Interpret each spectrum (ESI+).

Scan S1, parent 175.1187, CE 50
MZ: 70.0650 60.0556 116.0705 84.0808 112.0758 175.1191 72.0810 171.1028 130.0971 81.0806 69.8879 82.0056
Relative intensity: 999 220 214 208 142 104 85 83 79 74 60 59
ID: Level 3: C6H14N4O2 | [M+H]+ | Arginine or isomer | N=C(N)NCCCC(N)C(=O)O. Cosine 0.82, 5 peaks. Retention time: 14.6 min.
Fragment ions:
- 175.1191 precursor
- 130.0971 C5H12N3O+ loss of CH3NO
- 116.0705 C5H10NO2+ loss of CH5N3
- 72.0810 C4H10N+
- 70.0650 C4H8N+

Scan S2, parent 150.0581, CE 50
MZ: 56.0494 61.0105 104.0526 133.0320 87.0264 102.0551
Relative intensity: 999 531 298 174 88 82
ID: C5H11NO2S, seen as [M+H]+. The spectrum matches Methionine, CSCCC(N)C(=O)O (MSI level 2). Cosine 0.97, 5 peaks. Retention time: 14.6 min.
Fragment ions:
- 133.0320 C5H9O2S+ loss of NH3
- 104.0526 C4H10NS+ loss of CH2O2
- 102.0551 C4H8NO2+ loss of CH4S
- 61.0105 C2H5S+ loss of C3H7NO2
- 56.0494 C3H6N+ loss of C2H6O2S

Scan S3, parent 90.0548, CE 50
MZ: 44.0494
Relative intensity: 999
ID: The ion is C3H8NO2+. Confidence 1.00. Retention time: 14.6 min.
Chance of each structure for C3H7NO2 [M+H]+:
- Alanine, CC(N)C(=O)O (0.05)
- Sarcosine, CNCC(=O)O (0.04)
- beta-Alanine, NCCC(=O)O (0.03)
- other (0.88)
Fragment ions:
- 44.0494 C2H6N+ loss of CH2O2

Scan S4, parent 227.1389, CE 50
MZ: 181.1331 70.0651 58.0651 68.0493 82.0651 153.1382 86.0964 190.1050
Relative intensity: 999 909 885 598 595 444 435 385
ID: Likely formula C11H18N2O3 ([M+H]+, ion C11H19N2O3+). Class: Carboxylic acids and derivatives. Confidence 0.97. Retention time: 14.6 min.
Chance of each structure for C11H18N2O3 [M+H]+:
- cyclo(L-Leu-L-4-Hyp), CC(C)CC1NC(=O)C2CC(O)CN2C1=O (0.12)
- CC(C)CC1NC(=O)C2C(O)CCN2C1=O (0.10)
- CCC(C)C1NC(=O)C2C(O)CCN2C1=O (0.07)
- CCC(C)C1NC(=O)C2CCC(O)N2C1=O (0.04)
- Staphyloamide A, CCC(C)C1NC(=O)C2(O)CCCN2C1=O (0.04)
- other (0.63)
Fragment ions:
- 181.1331 C10H17N2O+ loss of CH2O2
- 153.1382 C9H17N2+ loss of C2H2O3
- 86.0964 C5H12N+
- 82.0651 C5H8N+
- 70.0651 C4H8N+
- 68.0493 C4H6N+
- 58.0651 C3H8N+

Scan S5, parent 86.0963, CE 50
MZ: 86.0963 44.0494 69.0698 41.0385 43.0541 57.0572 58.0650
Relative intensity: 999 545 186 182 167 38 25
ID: The ion is C5H12N+. Confidence 1.00. Retention time: 14.6 min.
Fragment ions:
- 86.0963 precursor
- 69.0698 C5H9+ loss of NH3
- 58.0650 C3H8N+ loss of C2H4
- 44.0494 C2H6N+ loss of C3H6
- 43.0541 C3H7+ loss of C2H5N
- 41.0385 C3H5+ loss of C2H7N

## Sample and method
Species: Escherichia coli
Acquired on: Thermo Orbitrap Exploris 240
Time: 0 h
Material: culture supernatant
Dose: 4x MIC
Strain: clinical isolate
Project: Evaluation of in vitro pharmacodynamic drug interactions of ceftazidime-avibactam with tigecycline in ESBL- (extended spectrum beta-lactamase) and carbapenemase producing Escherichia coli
